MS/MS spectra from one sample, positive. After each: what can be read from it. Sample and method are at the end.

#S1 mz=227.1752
MZ:70.066; relInt:1571; annotation:C4H8N+
MZ:81.034; relInt:3210; annotation:C5H5O+
MZ:86.097; relInt:10000; annotation:C5H12N+
MZ:114.092; relInt:767; annotation:C6H12NO+
MZ:116.071; relInt:652; annotation:C5H10NO2+
MZ:121.101; relInt:614; annotation:C9H13+
MZ:135.117; relInt:884; annotation:C10H15+ (C2H8N2O2 lost)
MZ:153.070; relInt:1700
MZ:154.160; relInt:2006; annotation:C10H20N+ (C2H3NO2 lost)
MZ:155.086; relInt:1479
MZ:163.112; relInt:2145; annotation:C11H15O+ (CH8N2O lost)
MZ:163.940; relInt:674
MZ:171.081; relInt:1445
MZ:181.065; relInt:2375
MZ:181.097; relInt:1748
MZ:181.143; relInt:3191
MZ:182.097; relInt:828
MZ:182.155; relInt:2827; annotation:C11H20NO+ (CH3NO lost)
MZ:183.081; relInt:662
MZ:184.100; relInt:649
MZ:199.075; relInt:2429
MZ:199.088; relInt:2113
MZ:199.124; relInt:5039
MZ:199.181; relInt:2573; annotation:C11H23N2O+ (CO lost)
MZ:205.029; relInt:724
MZ:209.093; relInt:2256
MZ:210.113; relInt:807
MZ:227.176; relInt:6309; annotation:C12H23N2O2+ precursor
-> C12H23N2O2+; most likely C12H22N2O2 as [M+H]+. No structure assigned. It comes off at 657 s.

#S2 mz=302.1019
MZ:69.071; relInt:487; annotation:C5H9+
MZ:70.066; relInt:576; annotation:C4H8N+
MZ:86.097; relInt:1653
MZ:91.055; relInt:565; annotation:C7H7+
MZ:120.081; relInt:601; annotation:C8H10N+
MZ:142.087; relInt:592
MZ:156.927; relInt:450
MZ:171.081; relInt:1582; annotation:C12H11O+
MZ:188.108; relInt:3000; annotation:C12H14NO+
MZ:190.105; relInt:609
MZ:191.071; relInt:1313; annotation:C11H11O3+
MZ:204.103; relInt:457; annotation:C12H14NO2+ (C4H2O3 lost)
MZ:206.082; relInt:1036; annotation:C11H12NO3+ (C5H4O2 lost)
MZ:214.086; relInt:640; annotation:C13H12NO2+ (C3H4O3 lost)
MZ:228.103; relInt:2323; annotation:C14H14NO2+ (C2H2O3 lost)
MZ:238.087; relInt:1666; annotation:C15H12NO2+ (CH2O2 + H2O lost)
MZ:242.084; relInt:729
MZ:246.076; relInt:484; annotation:C13H12NO4+ (C3H4O lost)
MZ:256.097; relInt:2371; annotation:C15H14NO3+ (CH2O2 lost)
MZ:256.134; relInt:1212
MZ:260.127; relInt:456
MZ:261.160; relInt:722
MZ:274.073; relInt:519; annotation:C14H12NO5+ (C2H4 lost)
MZ:274.110; relInt:908
MZ:274.143; relInt:645
MZ:284.094; relInt:1710
MZ:284.240; relInt:640
MZ:302.104; relInt:10000; annotation:C16H16NO5+ precursor
-> The ion is C16H16NO5+. It comes off at 645 s.

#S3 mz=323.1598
MZ:70.066; relInt:839; annotation:C4H8N+
MZ:86.097; relInt:909; annotation:C5H12N+
MZ:95.086; relInt:654; annotation:C7H11+
MZ:96.045; relInt:670; annotation:C5H6NO+
MZ:103.040; relInt:797; annotation:C4H7O3+
MZ:109.029; relInt:685; annotation:C6H5O2+
MZ:109.102; relInt:775; annotation:C8H13+
MZ:175.124; relInt:3071; annotation:C11H15N2+
MZ:191.118; relInt:717; annotation:C11H15N2O+
MZ:200.107; relInt:839; annotation:C13H14NO+
MZ:203.120; relInt:1849; annotation:C12H15N2O+
MZ:217.135; relInt:1403; annotation:C13H17N2O+
MZ:219.113; relInt:644; annotation:C12H15N2O2+
MZ:221.130; relInt:10000; annotation:C12H17N2O2+
MZ:233.130; relInt:1526; annotation:C13H17N2O2+ (C3H6O3 lost)
MZ:245.130; relInt:4885; annotation:C14H17N2O2+ (C2H6O3 lost)
MZ:263.108; relInt:677
MZ:263.140; relInt:8193; annotation:C14H19N2O3+ (C2H4O2 lost)
MZ:277.158; relInt:1201
MZ:277.193; relInt:1470
MZ:281.081; relInt:879
MZ:287.166; relInt:665
MZ:291.067; relInt:793
MZ:291.101; relInt:635
MZ:295.100; relInt:1514
MZ:300.030; relInt:825
MZ:305.090; relInt:882
MZ:306.080; relInt:768
-> The ion is C16H23N2O5+. It comes off at 652 s.

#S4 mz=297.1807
MZ:69.071; relInt:661; annotation:C5H9+
MZ:72.082; relInt:3098; annotation:C4H10N+
MZ:86.097; relInt:2937; annotation:C5H12N+
MZ:137.072; relInt:445; annotation:C7H9N2O+
MZ:138.092; relInt:7397; annotation:C8H12NO+
MZ:139.087; relInt:1951; annotation:C7H11N2O+
MZ:140.108; relInt:2136; annotation:C8H14NO+
MZ:144.081; relInt:563; annotation:C10H10N+
MZ:151.087; relInt:2805; annotation:C8H11N2O+
MZ:152.108; relInt:2927; annotation:C9H14NO+
MZ:154.124; relInt:916; annotation:C9H16NO+
MZ:156.102; relInt:1058; annotation:C8H14NO2+
MZ:165.103; relInt:441; annotation:C9H13N2O+
MZ:166.088; relInt:566; annotation:C9H12NO2+
MZ:170.118; relInt:1260; annotation:C9H16NO2+
MZ:175.088; relInt:731
MZ:177.104; relInt:909; annotation:C10H13N2O+
MZ:179.072; relInt:489; annotation:C10H11O3+
MZ:180.139; relInt:1443; annotation:C11H18NO+
MZ:182.061; relInt:477
MZ:184.098; relInt:1462; annotation:C9H14NO3+
MZ:193.099; relInt:2360; annotation:C10H13N2O2+
MZ:198.113; relInt:3059; annotation:C10H16NO3+ (C5H9NO lost)
MZ:211.109; relInt:4351; annotation:C10H15N2O3+ (C5H10O lost)
MZ:251.176; relInt:742; annotation:C14H23N2O2+ (CH2O2 lost)
MZ:279.172; relInt:443; annotation:C15H23N2O3+ (H2O lost)
MZ:282.159; relInt:586
MZ:297.184; relInt:10000; annotation:C15H25N2O4+ precursor
-> Best ion formula, uncertain: C15H25N2O4+. It comes off at 653 s.

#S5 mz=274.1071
MZ:81.034; relInt:395; annotation:C5H5O+
MZ:98.097; relInt:410
MZ:103.055; relInt:2385; annotation:C8H7+
MZ:107.050; relInt:1348; annotation:C7H7O+
MZ:120.081; relInt:377; annotation:C8H10N+
MZ:126.056; relInt:3782; annotation:C6H8NO2+
MZ:131.050; relInt:4756; annotation:C9H7O+
MZ:136.100; relInt:426
MZ:137.108; relInt:922
MZ:149.060; relInt:1309; annotation:C9H9O2+
MZ:163.076; relInt:2905; annotation:C10H11O2+
MZ:170.097; relInt:372; annotation:C12H12N+
MZ:171.081; relInt:426; annotation:C12H11O+
MZ:178.087; relInt:317; annotation:C10H12NO2+ (C5H4O2 lost)
MZ:186.056; relInt:414; annotation:C11H8NO2+ (C4H8O2 lost)
MZ:207.066; relInt:366; annotation:C11H11O4+ (C4H5N lost)
MZ:210.092; relInt:381; annotation:C14H12NO+ (CH2O2 + H2O lost)
MZ:214.087; relInt:469; annotation:C13H12NO2+ (C2H4O2 lost)
MZ:216.102; relInt:690; annotation:C13H14NO2+ (C2H2O2 lost)
MZ:228.103; relInt:7080; annotation:C14H14NO2+ (CH2O2 lost)
MZ:229.105; relInt:364
MZ:232.098; relInt:3071; annotation:C13H14NO3+ (C2H2O lost)
MZ:233.080; relInt:1489
MZ:246.112; relInt:1028
MZ:246.169; relInt:790
MZ:256.097; relInt:5981; annotation:C15H14NO3+ (H2O lost)
MZ:257.128; relInt:684
MZ:274.108; relInt:10000; annotation:C15H16NO4+ precursor
-> The ion is C15H16NO4+. It comes off at 652 s.

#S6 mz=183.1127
MZ:123.092; relInt:852; annotation:C7H11N2+ (C2H4O2 lost)
MZ:135.092; relInt:1189; annotation:C8H11N2+ (CH4O2 lost)
MZ:139.087; relInt:332; annotation:C7H11N2O+ (C2H4O lost)
MZ:165.103; relInt:7275; annotation:C9H13N2O+ (H2O lost)
MZ:183.113; relInt:10000; annotation:C9H15N2O2+ precursor
-> The ion is C9H15N2O2+. It comes off at 639 s.

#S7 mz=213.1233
MZ:61.029; relInt:193; annotation:C2H5O2+
MZ:72.082; relInt:233; annotation:C4H10N+
MZ:135.092; relInt:2423; annotation:C8H11N2+ (C2H6O3 lost)
MZ:149.108; relInt:792; annotation:C9H13N2+ (CH2O2 + H2O lost)
MZ:151.087; relInt:297; annotation:C8H11N2O+ (C2H6O2 lost)
MZ:165.103; relInt:332; annotation:C9H13N2O+ (CH4O2 lost)
MZ:177.103; relInt:4788; annotation:C10H13N2O+ (2 H2O lost)
MZ:195.069; relInt:217
MZ:195.113; relInt:4102; annotation:C10H15N2O2+ (H2O lost)
MZ:213.124; relInt:10000; annotation:C10H17N2O3+ precursor
-> C10H17N2O3+; most likely C10H16N2O3 as [M+H]+. No structure assigned. It comes off at 644 s.
Chance of each structure for C10H16N2O3 [M+H]+: Cc1cnc(C)c(CC(O)C(O)CO)n1 (in silico), p=8%; 4-(5,6-dimethylpyrazin-2-yl)butane-1,2,3-triol, Cc1ncc(CC(O)C(O)CO)nc1C, p=7%; Cc1cnc(CC(O)C(O)CO)c(C)n1 (in silico), p=4%; none of these, p=81%

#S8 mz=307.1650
MZ:55.055; relInt:675; annotation:C4H7+
MZ:69.071; relInt:1207; annotation:C5H9+
MZ:81.034; relInt:975; annotation:C5H5O+
MZ:81.071; relInt:1230; annotation:C6H9+
MZ:86.097; relInt:1710; annotation:C5H12N+
MZ:93.071; relInt:675; annotation:C7H9+
MZ:95.050; relInt:1243; annotation:C6H7O+
MZ:95.086; relInt:1711; annotation:C7H11+
MZ:98.061; relInt:10000; annotation:C5H8NO+
MZ:107.086; relInt:674; annotation:C8H11+
MZ:109.065; relInt:674; annotation:C7H9O+
MZ:109.102; relInt:1261; annotation:C8H13+
MZ:120.082; relInt:5464; annotation:C8H10N+
MZ:122.061; relInt:767; annotation:C7H8NO+
MZ:123.118; relInt:818; annotation:C9H15+
MZ:132.081; relInt:8047; annotation:C9H10N+
MZ:148.113; relInt:3057; annotation:C10H14N+
MZ:160.076; relInt:1222; annotation:C10H10NO+
MZ:166.123; relInt:1146; annotation:C10H16NO+
MZ:176.108; relInt:4451; annotation:C11H14NO+
MZ:182.118; relInt:813; annotation:C10H16NO2+
MZ:184.018; relInt:803
MZ:197.059; relInt:948
MZ:261.128; relInt:1384
MZ:261.160; relInt:1556; annotation:C15H21N2O2+ (CH2O2 lost)
MZ:271.170; relInt:754
MZ:279.102; relInt:809
MZ:289.183; relInt:1001
-> C16H23N2O4+; most likely C16H22N2O4 as [M+H]+. No structure assigned. Likely class: Carboxylic acids and derivatives. It comes off at 657 s.

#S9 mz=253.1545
MZ:69.071; relInt:1004; annotation:C5H9+
MZ:81.034; relInt:2349; annotation:C5H5O+
MZ:81.071; relInt:1054; annotation:C6H9+
MZ:86.097; relInt:1142; annotation:C5H12N+
MZ:88.076; relInt:1714; annotation:C4H10NO+
MZ:95.086; relInt:1040; annotation:C7H11+
MZ:111.045; relInt:1005; annotation:C6H7O2+
MZ:125.060; relInt:1015; annotation:C7H9O2+
MZ:140.035; relInt:2063; annotation:C6H6NO3+
MZ:147.092; relInt:1127; annotation:C9H11N2+
MZ:151.087; relInt:1182; annotation:C8H11N2O+
MZ:164.071; relInt:1324; annotation:C9H10NO2+ (C4H11NO lost)
MZ:165.103; relInt:3743; annotation:C9H13N2O+ (C4H8O2 lost)
MZ:167.083; relInt:1930; annotation:C8H11N2O2+ (C5H10O lost)
MZ:168.103; relInt:9590; annotation:C9H14NO2+ (C4H7NO lost)
MZ:176.107; relInt:1120; annotation:C11H14NO+ (C2H7NO2 lost)
MZ:181.098; relInt:3333; annotation:C9H13N2O2+ (C4H8O lost)
MZ:188.071; relInt:2668
MZ:190.087; relInt:1217; annotation:C11H12NO2+ (C2H9NO lost)
MZ:193.098; relInt:1840; annotation:C10H13N2O2+ (C3H8O lost)
MZ:197.060; relInt:1631
MZ:206.082; relInt:2222
MZ:218.081; relInt:1019
MZ:225.055; relInt:1316
MZ:225.090; relInt:1432
MZ:236.091; relInt:1433
MZ:236.129; relInt:5815; annotation:C13H18NO3+ (NH3 lost)
MZ:253.155; relInt:10000; annotation:C13H21N2O3+ precursor
-> The ion is C13H21N2O3+. It comes off at 652 s.

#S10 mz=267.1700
MZ:135.092; relInt:692; annotation:C8H11N2+
MZ:149.108; relInt:516; annotation:C9H13N2+
MZ:177.103; relInt:3435; annotation:C10H13N2O+ (C4H10O2 lost)
MZ:195.113; relInt:10000; annotation:C10H15N2O2+ (C4H8O lost)
MZ:267.171; relInt:4604; annotation:C14H23N2O3+ precursor
-> C14H23N2O3+; most likely C14H22N2O3 as [M+H]+. No structure assigned. It comes off at 648 s.

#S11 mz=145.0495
MZ:53.039; relInt:438; annotation:C4H5+ (C2H4O4 lost)
MZ:62.930; relInt:986
MZ:71.050; relInt:2432; annotation:C4H7O+ (C2H2O3 lost)
MZ:81.034; relInt:692; annotation:C5H5O+ (CH2O2 + H2O lost)
MZ:85.029; relInt:498; annotation:C4H5O2+ (C2H4O2 lost)
MZ:99.045; relInt:10000; annotation:C5H7O2+ (CH2O2 lost)
MZ:103.956; relInt:2157
MZ:121.967; relInt:9185
MZ:127.039; relInt:3286; annotation:C6H7O3+ (H2O lost)
MZ:131.962; relInt:561
MZ:145.050; relInt:1891; annotation:C6H9O4+ precursor
-> The ion is C6H9O4+. It comes off at 646 s.

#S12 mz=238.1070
MZ:142.050; relInt:679; annotation:C6H8NO3+ (C6H8O lost)
MZ:178.087; relInt:3813; annotation:C10H12NO2+ (C2H4O2 lost)
MZ:192.067; relInt:501; annotation:C10H10NO3+ (C2H6O lost)
MZ:192.102; relInt:1813; annotation:C11H14NO2+ (CH2O2 lost)
MZ:197.129; relInt:598
MZ:215.013; relInt:370
MZ:220.098; relInt:9180; annotation:C12H14NO3+ (H2O lost)
MZ:227.082; relInt:1492
MZ:238.108; relInt:10000; annotation:C12H16NO4+ precursor
-> C12H16NO4+; most likely C12H15NO4 as [M+H]+. No structure assigned. It comes off at 650 s.

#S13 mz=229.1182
MZ:61.029; relInt:543; annotation:C2H5O2+
MZ:70.066; relInt:1599; annotation:C4H8N+
MZ:86.061; relInt:578; annotation:C4H8NO+
MZ:86.097; relInt:410; annotation:C5H12N+
MZ:98.061; relInt:657; annotation:C5H8NO+
MZ:135.091; relInt:643; annotation:C8H11N2+ (C2H6O4 lost)
MZ:139.087; relInt:1048; annotation:C7H11N2O+ (C3H6O3 lost)
MZ:147.091; relInt:492; annotation:C9H11N2+ (CH6O4 lost)
MZ:149.071; relInt:1073; annotation:C8H9N2O+ (C2H8O3 lost)
MZ:151.087; relInt:10000; annotation:C8H11N2O+ (C2H6O3 lost)
MZ:155.085; relInt:435
MZ:157.106; relInt:841
MZ:165.103; relInt:1246; annotation:C9H13N2O+ (CH2O2 + H2O lost)
MZ:172.084; relInt:584
MZ:175.087; relInt:974; annotation:C10H11N2O+ (3 H2O lost)
MZ:181.098; relInt:1070; annotation:C9H13N2O2+ (CH4O2 lost)
MZ:183.082; relInt:1134
MZ:183.114; relInt:438; annotation:C9H15N2O2+ (CH2O2 lost)
MZ:186.092; relInt:437
MZ:187.076; relInt:436
MZ:193.098; relInt:6993; annotation:C10H13N2O2+ (2 H2O lost)
MZ:194.081; relInt:995
MZ:211.077; relInt:567
MZ:211.110; relInt:2946
MZ:212.091; relInt:446
MZ:229.119; relInt:5774; annotation:C10H17N2O4+ precursor
-> C10H17N2O4+; most likely C10H16N2O4 as [M+H]+. No structure assigned. Likely class: Diazines. It comes off at 645 s.

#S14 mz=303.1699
MZ:81.034; relInt:1169; annotation:C5H5O+
MZ:86.097; relInt:1455; annotation:C5H12N+
MZ:95.050; relInt:1298; annotation:C6H7O+
MZ:95.086; relInt:717; annotation:C7H11+
MZ:109.029; relInt:1844; annotation:C6H5O2+
MZ:150.056; relInt:808; annotation:C8H8NO2+
MZ:153.055; relInt:677; annotation:C8H9O3+
MZ:161.060; relInt:1045; annotation:C10H9O2+
MZ:180.103; relInt:1554; annotation:C10H14NO2+
MZ:190.088; relInt:884; annotation:C11H12NO2+
MZ:191.070; relInt:853; annotation:C11H11O3+
MZ:215.119; relInt:10000; annotation:C13H15N2O+ (C4H8O2 lost)
MZ:216.067; relInt:697; annotation:C12H10NO3+ (C5H13N lost)
MZ:216.126; relInt:9448; annotation:C13H16N2O+•
MZ:217.135; relInt:2878; annotation:C13H17N2O+ (C4H6O2 lost)
MZ:243.065; relInt:666
MZ:243.108; relInt:715
MZ:243.150; relInt:4045; annotation:C15H19N2O+ (C2H4O2 lost)
MZ:244.097; relInt:1165; annotation:C14H14NO3+ (C3H9N lost)
MZ:257.130; relInt:945; annotation:C15H17N2O2+ (C2H6O lost)
MZ:258.113; relInt:1028; annotation:C15H16NO3+ (C2H7N lost)
MZ:275.176; relInt:1294; annotation:C16H23N2O2+ (CO lost)
MZ:285.078; relInt:3223
MZ:285.126; relInt:1098
MZ:285.160; relInt:4822; annotation:C17H21N2O2+ (H2O lost)
MZ:285.219; relInt:806
MZ:286.110; relInt:1301
MZ:303.171; relInt:6333; annotation:C17H23N2O3+ precursor
-> Best ion formula, uncertain: C17H23N2O3+. It comes off at 654 s.

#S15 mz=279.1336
MZ:67.055; relInt:2095; annotation:C5H7+
MZ:70.066; relInt:1982; annotation:C4H8N+
MZ:81.070; relInt:1550; annotation:C6H9+
MZ:82.066; relInt:2537; annotation:C5H8N+
MZ:86.097; relInt:4148; annotation:C5H12N+
MZ:95.050; relInt:3257; annotation:C6H7O+
MZ:95.086; relInt:2189; annotation:C7H11+
MZ:98.097; relInt:1348; annotation:C6H12N+
MZ:108.045; relInt:1465; annotation:C6H6NO+
MZ:109.102; relInt:1432; annotation:C8H13+
MZ:136.113; relInt:1331; annotation:C9H14N+
MZ:144.102; relInt:2595; annotation:C7H14NO2+
MZ:148.112; relInt:9365; annotation:C10H14N+
MZ:149.024; relInt:1936; annotation:C8H5O3+
MZ:149.072; relInt:7544; annotation:C8H9N2O+
MZ:164.107; relInt:3064; annotation:C10H14NO+
MZ:166.030; relInt:1385
MZ:170.082; relInt:1681; annotation:C8H12NO3+
MZ:176.108; relInt:10000; annotation:C11H14NO+
MZ:195.077; relInt:2954; annotation:C9H11N2O3+ (C5H8O lost)
MZ:205.134; relInt:8916; annotation:C12H17N2O+ (C2H2O3 lost)
MZ:219.114; relInt:1351; annotation:C12H15N2O2+ (C2H4O2 lost)
MZ:223.073; relInt:1357; annotation:C10H11N2O4+ (C4H8 lost)
MZ:233.129; relInt:6182; annotation:C13H17N2O2+ (CH2O2 lost)
MZ:251.140; relInt:3906; annotation:C13H19N2O3+ (CO lost)
MZ:261.122; relInt:2297
MZ:261.151; relInt:1266
MZ:279.136; relInt:9688; annotation:C14H19N2O4+ precursor
-> Best ion formula, uncertain: C14H19N2O4+. It comes off at 639 s.

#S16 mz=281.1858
MZ:86.097; relInt:413; annotation:C5H12N+
MZ:156.139; relInt:1450; annotation:C9H18NO+
MZ:168.066; relInt:495; annotation:C8H10NO3+
MZ:177.103; relInt:2471; annotation:C10H13N2O+
MZ:193.171; relInt:995; annotation:C12H21N2+ (C3H4O3 lost)
MZ:195.113; relInt:10000; annotation:C10H15N2O2+ (C5H10O lost)
MZ:235.147; relInt:782
MZ:235.182; relInt:468; annotation:C14H23N2O+ (CH2O2 lost)
MZ:281.187; relInt:9922; annotation:C15H25N2O3+ precursor
-> The ion is C15H25N2O3+. It comes off at 656 s.

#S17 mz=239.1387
MZ:69.071; relInt:1410; annotation:C5H9+
MZ:80.050; relInt:408; annotation:C5H6N+
MZ:86.097; relInt:1782; annotation:C5H12N+
MZ:89.061; relInt:964
MZ:98.097; relInt:2996; annotation:C6H12N+
MZ:114.092; relInt:529; annotation:C6H12NO+
MZ:126.056; relInt:2495; annotation:C6H8NO2+
MZ:136.113; relInt:2422; annotation:C9H14N+
MZ:138.055; relInt:725; annotation:C7H8NO2+
MZ:155.118; relInt:738; annotation:C8H15N2O+ (C4H4O2 lost)
MZ:165.140; relInt:471; annotation:C10H17N2+ (C2H2O3 lost)
MZ:166.111; relInt:497
MZ:171.113; relInt:3096; annotation:C8H15N2O2+ (C4H4O lost)
MZ:182.118; relInt:6802; annotation:C10H16NO2+ (C2H3NO lost)
MZ:194.118; relInt:10000; annotation:C11H16NO2+ (CH3NO lost)
MZ:195.116; relInt:803
MZ:195.150; relInt:6147; annotation:C11H19N2O+ (CO2 lost)
MZ:211.076; relInt:533
MZ:211.181; relInt:4285
MZ:221.130; relInt:720; annotation:C12H17N2O2+ (H2O lost)
MZ:222.113; relInt:6860; annotation:C12H16NO3+ (NH3 lost)
MZ:239.140; relInt:7334; annotation:C12H19N2O3+ precursor
-> C12H19N2O3+; most likely C12H18N2O3 as [M+H]+. No structure assigned. It comes off at 646 s.

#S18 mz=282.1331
MZ:81.034; relInt:742; annotation:C5H5O+
MZ:86.097; relInt:2661; annotation:C5H12N+
MZ:109.029; relInt:699; annotation:C6H5O2+
MZ:121.029; relInt:665; annotation:C7H5O2+
MZ:142.123; relInt:10000; annotation:C8H16NO+
MZ:156.139; relInt:764
MZ:157.142; relInt:1395
MZ:180.067; relInt:612; annotation:C9H10NO3+
MZ:190.122; relInt:691
MZ:194.118; relInt:922; annotation:C11H16NO2+ (C3H4O3 lost)
MZ:195.112; relInt:593
MZ:197.062; relInt:596
MZ:208.134; relInt:502; annotation:C12H18NO2+ (C2H2O3 lost)
MZ:218.119; relInt:1295; annotation:C13H16NO2+ (CH2O2 + H2O lost)
MZ:222.113; relInt:1091; annotation:C12H16NO3+ (C2H4O2 lost)
MZ:223.075; relInt:881
MZ:223.224; relInt:518
MZ:229.061; relInt:538
MZ:236.072; relInt:603
MZ:236.129; relInt:2626; annotation:C13H18NO3+ (CH2O2 lost)
MZ:236.165; relInt:681
MZ:241.006; relInt:1011
MZ:254.083; relInt:1731
MZ:254.141; relInt:972; annotation:C13H20NO4+ (CO lost)
MZ:255.104; relInt:597
MZ:255.207; relInt:1064
MZ:259.058; relInt:1527
MZ:264.124; relInt:1407; annotation:C14H18NO4+ (H2O lost)
-> Best ion formula, uncertain: C14H20NO5+. It comes off at 640 s.

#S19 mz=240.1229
MZ:69.071; relInt:376; annotation:C5H9+
MZ:80.050; relInt:242; annotation:C5H6N+
MZ:81.034; relInt:335; annotation:C5H5O+
MZ:86.097; relInt:280; annotation:C5H12N+
MZ:98.097; relInt:305; annotation:C6H12N+
MZ:126.056; relInt:2086; annotation:C6H8NO2+
MZ:136.113; relInt:1902; annotation:C9H14N+
MZ:137.096; relInt:412; annotation:C9H13O+
MZ:138.055; relInt:574; annotation:C7H8NO2+
MZ:140.035; relInt:354; annotation:C6H6NO3+
MZ:182.118; relInt:5244; annotation:C10H16NO2+ (C2H2O2 lost)
MZ:188.066; relInt:518
MZ:194.118; relInt:5884; annotation:C11H16NO2+ (CH2O2 lost)
MZ:195.120; relInt:278
MZ:197.070; relInt:327
MZ:212.072; relInt:397
MZ:212.108; relInt:324
MZ:212.184; relInt:603
MZ:222.114; relInt:2379; annotation:C12H16NO3+ (H2O lost)
MZ:223.110; relInt:246
MZ:240.124; relInt:10000; annotation:C12H18NO4+ precursor
-> The ion is C12H18NO4+. It comes off at 652 s.

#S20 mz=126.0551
MZ:80.050; relInt:433; annotation:C5H6N+ (CH2O2 lost)
MZ:108.045; relInt:10000; annotation:C6H6NO+ (H2O lost)
MZ:126.056; relInt:4541; annotation:C6H8NO2+ precursor
-> The ion is C6H8NO2+. It comes off at 643 s.

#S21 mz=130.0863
MZ:78.998; relInt:1145
MZ:84.045; relInt:10000; annotation:C4H6NO+ (C2H6O lost)
MZ:84.082; relInt:555; annotation:C5H10N+ (CH2O2 lost)
MZ:97.008; relInt:1122
MZ:130.087; relInt:452; annotation:C6H12NO2+ precursor
-> The ion is C6H12NO2+. It comes off at 646 s.

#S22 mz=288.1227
MZ:69.071; relInt:445; annotation:C5H9+
MZ:81.034; relInt:1069; annotation:C5H5O+
MZ:86.097; relInt:410; annotation:C5H12N+
MZ:108.045; relInt:453; annotation:C6H6NO+
MZ:120.081; relInt:456; annotation:C8H10N+
MZ:126.056; relInt:439; annotation:C6H8NO2+
MZ:140.035; relInt:542; annotation:C6H6NO3+
MZ:163.076; relInt:1140; annotation:C10H11O2+
MZ:165.092; relInt:474; annotation:C10H13O2+
MZ:174.055; relInt:577; annotation:C10H8NO2+
MZ:178.047; relInt:535
MZ:193.049; relInt:634; annotation:C10H9O4+ (C6H9N lost)
MZ:201.078; relInt:800
MZ:202.087; relInt:1300; annotation:C12H12NO2+ (C4H6O2 lost)
MZ:203.070; relInt:393
MZ:220.096; relInt:390
MZ:228.102; relInt:1837; annotation:C14H14NO2+ (C2H4O2 lost)
MZ:232.099; relInt:830
MZ:233.059; relInt:378
MZ:242.083; relInt:1627; annotation:C14H12NO3+ (C2H6O lost)
MZ:242.118; relInt:1877; annotation:C15H16NO2+ (CH2O2 lost)
MZ:243.066; relInt:662; annotation:C14H11O4+ (C2H7N lost)
MZ:246.113; relInt:942; annotation:C14H16NO3+ (C2H2O lost)
MZ:260.130; relInt:1726; annotation:C15H18NO3+ (CO lost)
MZ:261.160; relInt:893
MZ:270.077; relInt:1292
MZ:270.113; relInt:2727; annotation:C16H16NO3+ (H2O lost)
MZ:288.125; relInt:10000; annotation:C16H18NO4+ precursor
-> Best ion formula, uncertain: C16H18NO4+. It comes off at 656 s.

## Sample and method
Source given for the study: cereal vinegar sediment (food)
Acquired on: Q Exactive HF-X
Sample: method: positive mode, HSS T3, Q Exactive HF-X; material: cereal vinegar sediment; extract: 80% methanol
Data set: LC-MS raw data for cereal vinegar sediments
